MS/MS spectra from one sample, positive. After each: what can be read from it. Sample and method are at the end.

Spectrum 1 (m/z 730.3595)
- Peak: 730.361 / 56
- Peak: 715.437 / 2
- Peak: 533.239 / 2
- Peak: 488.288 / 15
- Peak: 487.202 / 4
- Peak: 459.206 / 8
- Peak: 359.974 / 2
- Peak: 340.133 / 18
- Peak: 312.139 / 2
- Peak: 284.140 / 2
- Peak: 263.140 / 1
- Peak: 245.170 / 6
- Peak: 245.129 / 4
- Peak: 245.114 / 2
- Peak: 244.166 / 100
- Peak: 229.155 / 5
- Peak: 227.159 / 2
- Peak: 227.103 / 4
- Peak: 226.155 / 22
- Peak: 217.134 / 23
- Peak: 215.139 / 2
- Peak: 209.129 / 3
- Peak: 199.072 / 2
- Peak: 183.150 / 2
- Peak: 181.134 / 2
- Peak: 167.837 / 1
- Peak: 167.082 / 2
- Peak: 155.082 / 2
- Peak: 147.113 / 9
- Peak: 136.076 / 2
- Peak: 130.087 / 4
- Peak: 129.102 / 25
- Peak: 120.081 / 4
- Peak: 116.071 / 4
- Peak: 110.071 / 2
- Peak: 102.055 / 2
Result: Likely formula C35H51N7O8S ([M+H]+, ion C35H52N7O8S+). Observed at 3.1 min.
Peak formulas, by exact mass: 116.071: C5H10NO2+; 129.102: C6H13N2O+; 147.113: C6H15N2O2+; 217.134: C13H17N2O+; 226.155: C11H20N3O2+; 229.155: C11H21N2O3+; 244.166: C11H22N3O3+; 245.129: C14H17N2O2+; 730.361: precursor
Structure candidates for C35H51N7O8S [M+H]+, most likely first: 0.23 CSCCC(NC(=O)C1CCC(=O)N1)C(=O)N1CCCC1C(=O)NC(Cc1ccccc1)C(=O)N1CCCC1C(=O)NC(CCCCN)C(=O)O (in silico); 0.77 something else

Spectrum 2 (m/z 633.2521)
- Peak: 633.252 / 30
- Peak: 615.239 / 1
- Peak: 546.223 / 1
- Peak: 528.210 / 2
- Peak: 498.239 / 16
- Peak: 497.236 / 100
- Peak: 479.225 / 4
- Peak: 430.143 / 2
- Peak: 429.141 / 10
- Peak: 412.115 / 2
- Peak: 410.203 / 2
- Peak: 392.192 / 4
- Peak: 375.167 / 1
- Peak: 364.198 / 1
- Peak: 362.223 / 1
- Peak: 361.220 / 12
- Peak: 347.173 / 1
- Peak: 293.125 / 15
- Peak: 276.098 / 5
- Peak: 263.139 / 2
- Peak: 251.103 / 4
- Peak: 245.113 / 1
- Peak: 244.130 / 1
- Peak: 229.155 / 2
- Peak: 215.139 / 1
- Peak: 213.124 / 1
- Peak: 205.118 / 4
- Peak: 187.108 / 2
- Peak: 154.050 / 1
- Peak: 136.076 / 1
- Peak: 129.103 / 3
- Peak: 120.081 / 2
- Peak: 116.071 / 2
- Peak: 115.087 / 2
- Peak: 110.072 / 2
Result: Level 3: related to the [M+H]+ ion of Mirubactin, N=C(N)NCCCC(NC(=O)c1cccc(O)c1O)C(=O)NC(CCCN(C=O)OC(=O)c1cccc(O)c1O)C(=O)O, with +C2H4 (+28.0313 Da). That gives C28H36N6O11 ([M+H]+). Treat the relationship as a lead only. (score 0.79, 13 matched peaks). Observed at 3.2 min.
Peak formulas, by exact mass: 115.087: C5H11N2O+; 154.050: C7H8NO3+; 205.118: C8H17N2O4+; 276.098: C13H14N3O4+; 361.220: C14H29N6O5+; 412.115: C20H18N3O7+; 633.252: precursor

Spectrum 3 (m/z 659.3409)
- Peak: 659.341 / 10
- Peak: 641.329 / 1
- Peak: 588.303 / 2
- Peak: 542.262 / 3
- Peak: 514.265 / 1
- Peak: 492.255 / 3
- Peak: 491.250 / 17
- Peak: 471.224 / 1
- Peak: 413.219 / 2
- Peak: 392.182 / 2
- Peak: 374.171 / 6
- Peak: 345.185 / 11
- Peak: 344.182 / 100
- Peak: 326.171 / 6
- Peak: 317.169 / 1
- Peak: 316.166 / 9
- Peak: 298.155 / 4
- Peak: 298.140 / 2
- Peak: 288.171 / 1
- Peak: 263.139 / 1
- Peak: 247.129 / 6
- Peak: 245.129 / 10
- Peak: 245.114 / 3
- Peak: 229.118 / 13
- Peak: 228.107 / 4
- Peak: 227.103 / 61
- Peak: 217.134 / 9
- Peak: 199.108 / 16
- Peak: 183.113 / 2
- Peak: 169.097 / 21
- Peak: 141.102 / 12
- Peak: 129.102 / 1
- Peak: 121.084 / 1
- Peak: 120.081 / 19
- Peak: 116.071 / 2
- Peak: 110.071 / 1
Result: Likely formula C32H46N6O9 ([M+H]+, ion C32H47N6O9+). Class: Carboxylic acids and derivatives. Observed at 3.2 min.
Peak formulas, by exact mass: 120.081: C8H10N+; 141.102: C7H13N2O+; 169.097: C8H13N2O2+; 199.108: C9H15N2O3+; 217.134: C13H17N2O+; 245.129: C14H17N2O2+; 298.155: C17H20N3O2+; 316.166: C17H22N3O3+; 326.171: C15H24N3O5+; 344.182: C15H26N3O6+; 374.171: C19H24N3O5+; 491.250: C24H35N4O7+; 659.341: precursor
Structure candidates for C32H46N6O9 [M+H]+, most likely first: 0.23 CC(N)C(=O)N1CCCC1C(=O)NC(Cc1ccccc1)C(=O)N1CCCC1C(=O)NC(CCC(=O)O)C(=O)NC(C(=O)O)C(C)C (in silico); 0.77 something else

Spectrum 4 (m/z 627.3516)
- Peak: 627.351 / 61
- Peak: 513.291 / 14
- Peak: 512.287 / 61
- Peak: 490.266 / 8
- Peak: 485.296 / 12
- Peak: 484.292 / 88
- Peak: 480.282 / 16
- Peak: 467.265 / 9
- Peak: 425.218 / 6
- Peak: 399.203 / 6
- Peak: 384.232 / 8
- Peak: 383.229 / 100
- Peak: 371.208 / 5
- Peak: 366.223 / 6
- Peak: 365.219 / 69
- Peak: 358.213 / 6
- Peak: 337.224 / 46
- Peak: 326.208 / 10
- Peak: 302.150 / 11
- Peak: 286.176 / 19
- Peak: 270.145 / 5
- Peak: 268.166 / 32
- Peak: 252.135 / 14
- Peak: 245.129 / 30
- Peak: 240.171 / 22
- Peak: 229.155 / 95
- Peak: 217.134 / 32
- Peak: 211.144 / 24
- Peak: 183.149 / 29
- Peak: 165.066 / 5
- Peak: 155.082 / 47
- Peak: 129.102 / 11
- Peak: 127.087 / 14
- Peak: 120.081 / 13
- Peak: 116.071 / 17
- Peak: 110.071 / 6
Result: Likely formula C32H46N6O7 ([M+H]+, ion C32H47N6O7+). Observed at 3.3 min.
Peak formulas, by exact mass: 110.071: C5H8N3+; 116.071: C5H10NO2+; 120.081: C8H10N+; 127.087: C6H11N2O+; 129.102: C6H13N2O+; 155.082: C7H11N2O2+; 165.066: C8H9N2O2+; 183.149: C10H19N2O+; 211.144: C11H19N2O2+; 217.134: C13H17N2O+; 229.155: C11H21N2O3+; 240.171: C12H22N3O2+; 245.129: C14H17N2O2+; 252.135: C12H18N3O3+; 268.166: C13H22N3O3+; 270.145: C12H20N3O4+; 286.176: C13H24N3O4+; 302.150: C16H20N3O3+; 326.208: C16H28N3O4+; 358.213: C20H28N3O3+; 365.219: C18H29N4O4+; 383.229: C18H31N4O5+; 399.203: C21H27N4O4+; 425.218: C23H29N4O4+; 467.265: C26H35N4O4+; 480.282: C23H38N5O6+; 484.292: C26H38N5O4+; 490.266: C24H36N5O6+; 512.287: C27H38N5O5+; 627.351: precursor
Structure candidates for C32H46N6O7 [M+H]+, most likely first: 0.12 Isoleucine, L-prolyl-phenylalanyl-prolylglycyl-prolyl-, CCC(C)C(NC(=O)C1CCCN1C(=O)CNC(=O)C1CCCN1C(=O)C(Cc1ccccc1)NC(=O)C1CCCN1)C(=O)O; 0.03 CC(C)CC(NC(=O)C1CCCN1C(=O)CNC(=O)C1CCCN1C(=O)C(N)Cc1ccccc1)C(=O)N1CCCC1C(=O)O (in silico); 0.85 something else

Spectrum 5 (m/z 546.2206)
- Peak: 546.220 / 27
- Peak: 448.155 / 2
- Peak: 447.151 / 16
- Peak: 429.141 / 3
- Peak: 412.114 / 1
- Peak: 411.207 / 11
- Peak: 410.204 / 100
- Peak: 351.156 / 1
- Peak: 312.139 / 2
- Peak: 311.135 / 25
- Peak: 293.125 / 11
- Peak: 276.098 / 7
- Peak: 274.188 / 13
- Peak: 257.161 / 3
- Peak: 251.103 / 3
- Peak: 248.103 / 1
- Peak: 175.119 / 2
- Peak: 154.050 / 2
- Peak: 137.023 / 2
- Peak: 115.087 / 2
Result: Likely formula C25H31N5O9 ([M+H]+, ion C25H32N5O9+). Observed at 3.4 min.
Peak formulas, by exact mass: 274.188: C11H24N5O3+; 276.098: C13H14N3O4+; 410.204: C18H28N5O6+; 447.151: C20H23N4O8+ (loss of C5H9NO); 546.220: precursor
Structure candidates for C25H31N5O9 [M+H]+, most likely first: 0.16 CC(C)C(NC(=O)C(CCCNC(=N)NC(=O)c1cccc(O)c1O)NC(=O)c1cccc(O)c1O)C(=O)O (in silico); 0.84 something else

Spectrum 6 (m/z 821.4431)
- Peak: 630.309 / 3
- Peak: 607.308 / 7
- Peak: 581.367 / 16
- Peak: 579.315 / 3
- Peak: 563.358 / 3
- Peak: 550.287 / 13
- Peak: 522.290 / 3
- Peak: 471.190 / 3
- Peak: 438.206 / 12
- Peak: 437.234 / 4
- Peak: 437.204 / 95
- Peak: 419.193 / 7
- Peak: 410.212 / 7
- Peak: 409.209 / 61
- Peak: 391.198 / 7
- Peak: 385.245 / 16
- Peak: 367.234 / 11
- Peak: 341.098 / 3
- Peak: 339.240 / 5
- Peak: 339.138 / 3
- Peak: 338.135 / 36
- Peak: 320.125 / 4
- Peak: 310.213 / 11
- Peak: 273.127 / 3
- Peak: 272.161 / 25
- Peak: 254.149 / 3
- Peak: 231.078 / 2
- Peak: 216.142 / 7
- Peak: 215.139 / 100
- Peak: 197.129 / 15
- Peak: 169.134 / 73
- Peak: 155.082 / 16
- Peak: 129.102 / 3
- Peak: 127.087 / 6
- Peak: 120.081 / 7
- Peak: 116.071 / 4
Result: Likely formula C38H60N8O12 ([M+H]+, ion C38H61N8O12+). Observed at 3.5 min.
Peak formulas, by exact mass: 116.071: C5H10NO2+; 120.081: C8H10N+; 127.087: C6H11N2O+; 155.082: C7H11N2O2+; 169.134: C9H17N2O+; 197.129: C10H17N2O2+; 215.139: C10H19N2O3+; 310.213: C16H28N3O3+
Structure candidates for C38H60N8O12 [M+H]+, most likely first: 0.20 CC(C)CC(NC(=O)C(NC(=O)C1CCCN1C(=O)C(CCC(=O)O)NC(=O)C1CCC(=O)N1)C(C)C)C(=O)NCC(=O)N1CCCC1C(=O)NC(C(=O)O)C(C)C (in silico); 0.80 something else

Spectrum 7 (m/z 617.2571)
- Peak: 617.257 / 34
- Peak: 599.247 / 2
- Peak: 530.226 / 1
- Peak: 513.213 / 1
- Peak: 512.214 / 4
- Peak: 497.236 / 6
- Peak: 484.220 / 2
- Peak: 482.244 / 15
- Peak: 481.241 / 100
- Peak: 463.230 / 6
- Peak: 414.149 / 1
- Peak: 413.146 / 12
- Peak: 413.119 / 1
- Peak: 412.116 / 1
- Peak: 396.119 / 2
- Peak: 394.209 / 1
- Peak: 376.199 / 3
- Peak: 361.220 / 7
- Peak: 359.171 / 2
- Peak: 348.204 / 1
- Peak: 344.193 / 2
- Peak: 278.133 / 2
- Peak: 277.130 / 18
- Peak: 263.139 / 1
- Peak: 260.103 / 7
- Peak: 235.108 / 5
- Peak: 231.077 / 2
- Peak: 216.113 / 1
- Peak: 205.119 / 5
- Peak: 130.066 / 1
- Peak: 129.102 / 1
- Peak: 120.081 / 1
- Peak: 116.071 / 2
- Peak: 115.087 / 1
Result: Not annotated. Observed at 3.6 min.

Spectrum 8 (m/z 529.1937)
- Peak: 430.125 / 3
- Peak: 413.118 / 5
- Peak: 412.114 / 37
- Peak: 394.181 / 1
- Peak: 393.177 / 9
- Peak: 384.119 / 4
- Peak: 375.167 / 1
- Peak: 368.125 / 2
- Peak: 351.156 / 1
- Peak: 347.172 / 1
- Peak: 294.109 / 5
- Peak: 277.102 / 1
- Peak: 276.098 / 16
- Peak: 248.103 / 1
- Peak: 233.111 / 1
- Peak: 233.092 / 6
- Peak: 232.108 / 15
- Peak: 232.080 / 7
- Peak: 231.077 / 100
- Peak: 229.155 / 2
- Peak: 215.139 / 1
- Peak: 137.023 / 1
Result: The ion is C25H29N4O9+. Another ion of the same compound would help confirm this. Observed at 3.6 min.
Peak formulas, by exact mass: 231.077: C12H11N2O3+; 232.108: C12H14N3O2+; 233.092: C12H13N2O3+; 276.098: C13H14N3O4+; 294.109: C13H16N3O5+; 384.119: C19H18N3O6+; 393.177: C18H25N4O6+; 412.114: C20H18N3O7+

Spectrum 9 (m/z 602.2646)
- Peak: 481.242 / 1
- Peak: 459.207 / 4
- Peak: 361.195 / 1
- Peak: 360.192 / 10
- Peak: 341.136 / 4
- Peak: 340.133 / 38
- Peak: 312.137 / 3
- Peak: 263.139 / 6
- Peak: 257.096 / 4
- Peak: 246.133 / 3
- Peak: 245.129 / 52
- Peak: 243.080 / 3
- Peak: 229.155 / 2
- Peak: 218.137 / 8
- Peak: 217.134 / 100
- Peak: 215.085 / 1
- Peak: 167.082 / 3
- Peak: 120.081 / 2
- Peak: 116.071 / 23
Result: Likely formula C29H39N5O7S ([M+H]+, ion C29H40N5O7S+). Observed at 3.9 min.
Peak formulas, by exact mass: 116.071: C5H10NO2+; 217.134: C13H17N2O+; 245.129: C14H17N2O2+; 263.139: C14H19N2O3+; 340.133: C15H22N3O4S+
Structure candidates for C29H39N5O7S [M+H]+, most likely first: 0.22 CSCCC(NC(=O)C1CCC(=O)N1)C(=O)N1CCCC1C(=O)NC(Cc1ccccc1)C(=O)N1CCCC1C(=O)O (in silico); 0.78 something else

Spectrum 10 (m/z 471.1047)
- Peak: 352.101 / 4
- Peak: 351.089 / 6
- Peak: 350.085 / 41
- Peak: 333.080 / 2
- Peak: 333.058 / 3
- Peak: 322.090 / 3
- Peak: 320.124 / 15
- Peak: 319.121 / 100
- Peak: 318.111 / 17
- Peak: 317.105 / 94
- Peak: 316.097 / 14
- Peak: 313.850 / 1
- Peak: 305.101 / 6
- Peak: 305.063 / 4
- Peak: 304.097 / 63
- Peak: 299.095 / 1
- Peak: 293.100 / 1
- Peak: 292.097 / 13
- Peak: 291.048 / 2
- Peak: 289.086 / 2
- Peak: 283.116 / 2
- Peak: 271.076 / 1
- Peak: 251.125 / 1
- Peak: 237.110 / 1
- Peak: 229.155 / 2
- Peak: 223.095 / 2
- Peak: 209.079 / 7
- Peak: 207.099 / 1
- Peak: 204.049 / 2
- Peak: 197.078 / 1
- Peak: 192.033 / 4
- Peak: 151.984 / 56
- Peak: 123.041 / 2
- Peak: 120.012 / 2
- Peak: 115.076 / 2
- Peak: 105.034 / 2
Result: No annotation. Observed at 4.6 min.

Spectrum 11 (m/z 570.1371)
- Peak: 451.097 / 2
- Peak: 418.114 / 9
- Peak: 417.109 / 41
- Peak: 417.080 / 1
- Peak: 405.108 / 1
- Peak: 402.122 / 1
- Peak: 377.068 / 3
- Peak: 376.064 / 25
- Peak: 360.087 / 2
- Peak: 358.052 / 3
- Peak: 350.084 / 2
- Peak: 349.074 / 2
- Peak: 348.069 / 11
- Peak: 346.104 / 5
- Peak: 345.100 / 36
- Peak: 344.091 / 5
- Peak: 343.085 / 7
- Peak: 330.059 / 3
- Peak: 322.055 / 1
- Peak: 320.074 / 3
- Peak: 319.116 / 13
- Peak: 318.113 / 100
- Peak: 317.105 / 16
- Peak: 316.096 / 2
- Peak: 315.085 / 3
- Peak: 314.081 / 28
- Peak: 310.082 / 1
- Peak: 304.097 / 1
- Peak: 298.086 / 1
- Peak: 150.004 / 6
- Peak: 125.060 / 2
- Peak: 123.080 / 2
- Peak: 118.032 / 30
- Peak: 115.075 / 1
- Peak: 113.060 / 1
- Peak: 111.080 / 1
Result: No annotation. Observed at 5.0 min.

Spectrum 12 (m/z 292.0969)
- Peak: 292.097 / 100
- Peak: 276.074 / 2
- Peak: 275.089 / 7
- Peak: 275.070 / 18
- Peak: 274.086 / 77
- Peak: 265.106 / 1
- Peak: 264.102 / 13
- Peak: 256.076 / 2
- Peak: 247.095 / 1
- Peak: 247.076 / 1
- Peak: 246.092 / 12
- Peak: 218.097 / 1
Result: Likely formula C18H13NO3 ([M+H]+, ion C18H14NO3+). Observed at 6.0 min.
Peak formulas, by exact mass: 246.092: C17H12NO+ (loss of CH2O2); 264.102: C17H14NO2+ (loss of CO); 274.086: C18H12NO2+ (loss of H2O); 275.070: C18H11O3+ (loss of NH3); 292.097: precursor

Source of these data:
Species: Streptomyces sp.
Mass spectrometer: Q Exactive
Sample metadata: material: culture extract; method: C18 reversed phase, positive mode DDA, Q Exactive; extract: methanol; time: 14 days; medium: ISP-2 agar
Dataset: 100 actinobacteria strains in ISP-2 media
